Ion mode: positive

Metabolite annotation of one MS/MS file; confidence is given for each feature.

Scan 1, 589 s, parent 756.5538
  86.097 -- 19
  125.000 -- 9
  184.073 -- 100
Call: Assigned ions: 184.073 C5H15NO4P+, 125.000 C2H6O4P+, 86.097 C5H12N+. Lipid PC 34:3 (C42H78NO8P, [M+H]+); chains and positions are not fixed. Confidence 0.98.

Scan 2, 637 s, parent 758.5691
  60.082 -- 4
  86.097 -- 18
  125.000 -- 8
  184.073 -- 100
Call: Peaks explained: 184.073 C5H15NO4P+, 125.000 C2H6O4P+, 86.097 C5H12N+. Lipid PC 34:2 (C42H80NO8P, [M+H]+); chains and positions are not fixed. Confidence 0.99.

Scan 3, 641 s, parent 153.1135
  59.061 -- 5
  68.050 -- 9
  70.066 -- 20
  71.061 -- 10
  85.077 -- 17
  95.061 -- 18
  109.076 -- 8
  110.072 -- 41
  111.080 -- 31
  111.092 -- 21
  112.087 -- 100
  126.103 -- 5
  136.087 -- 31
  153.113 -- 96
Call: Main product ions: 136.087 C7H10N3+, 112.087 C5H10N3+, 110.072 C5H8N3+. Ion formula C7H13N4+; adduct and structure open. Confidence 1.00.

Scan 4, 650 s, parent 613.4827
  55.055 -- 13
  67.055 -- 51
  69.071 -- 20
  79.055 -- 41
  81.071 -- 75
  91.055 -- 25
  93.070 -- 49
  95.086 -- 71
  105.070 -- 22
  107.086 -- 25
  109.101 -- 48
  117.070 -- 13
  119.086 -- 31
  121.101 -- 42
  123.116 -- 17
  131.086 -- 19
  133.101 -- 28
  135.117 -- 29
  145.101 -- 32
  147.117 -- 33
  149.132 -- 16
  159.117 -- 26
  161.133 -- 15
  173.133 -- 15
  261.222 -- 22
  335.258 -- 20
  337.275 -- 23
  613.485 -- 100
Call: Fragments: 121.101 C9H13+, 109.101 C8H13+, 95.086 C7H11+, 93.070 C7H9+, 81.071 C6H9+, 67.055 C5H7+. C39H65O5+; most likely C39H64O5 as [M+H]+. No structure assigned. Likely class: Glycerolipids. Confidence 0.96.

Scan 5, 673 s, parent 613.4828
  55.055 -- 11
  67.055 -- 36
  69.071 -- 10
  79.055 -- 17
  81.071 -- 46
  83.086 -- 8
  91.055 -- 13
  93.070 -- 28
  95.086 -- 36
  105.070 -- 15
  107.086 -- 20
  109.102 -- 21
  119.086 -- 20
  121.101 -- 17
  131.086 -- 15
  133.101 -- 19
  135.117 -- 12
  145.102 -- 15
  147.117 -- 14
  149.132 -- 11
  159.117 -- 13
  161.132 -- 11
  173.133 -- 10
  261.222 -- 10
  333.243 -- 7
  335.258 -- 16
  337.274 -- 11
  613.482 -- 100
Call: Fragment formulas: 95.086 C7H11+, 81.071 C6H9+. Ion formula C39H65O5+; adduct and structure open. Confidence 1.00.

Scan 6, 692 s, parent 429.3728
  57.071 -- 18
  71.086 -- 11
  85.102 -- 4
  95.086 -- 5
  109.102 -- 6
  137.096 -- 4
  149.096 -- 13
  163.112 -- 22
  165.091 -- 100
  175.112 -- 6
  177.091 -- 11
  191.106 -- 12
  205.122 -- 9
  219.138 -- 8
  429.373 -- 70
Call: Fragment formulas: 191.106 C12H15O2+, 165.091 C10H13O2+, 163.112 C11H15O+, 149.096 C10H13O+, 71.086 C5H11+, 57.071 C4H9+. Ion formula C29H49O2+; adduct and structure open. Confidence 0.99.
Possible structures (probability): 12% Cc1c(C)c2c(c(C)c1O)C=CC(C)(CCCC(C)CCCC(C)CCCC(C)C)O2 as [M+H]+; 9% Tocopherylquinone, CC1=C(C)C(=O)C(CCC(C)(O)CCCC(C)CCCC(C)CCCC(C)C)=C(C)C1=O as [M+H-H2O]+; 4% Cc1c(C)c2c(c(C)c1O)CCC(C)(CCCC(C)CCCC(C)CCCC(C)(C)O)O2 as [M+H-H2O]+; 3% 13-hydroxy-alpha-tocopherol, Cc1c(C)c2c(c(C)c1O)CCC(C)(CCCC(C)CCCC(C)CCCC(C)CO)O2 as [M+H-H2O]+; 72% none of these

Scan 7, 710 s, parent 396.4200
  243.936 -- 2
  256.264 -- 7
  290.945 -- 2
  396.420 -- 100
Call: Ion formula C26H54NO+; adduct and structure open. Confidence 0.98.
Possible structures for C26H53NO [M+H]+ (probability): 33% N-decylhexadecanamide, CCCCCCCCCCCCCCCC(=O)NCCCCCCCCCC; 67% none of these
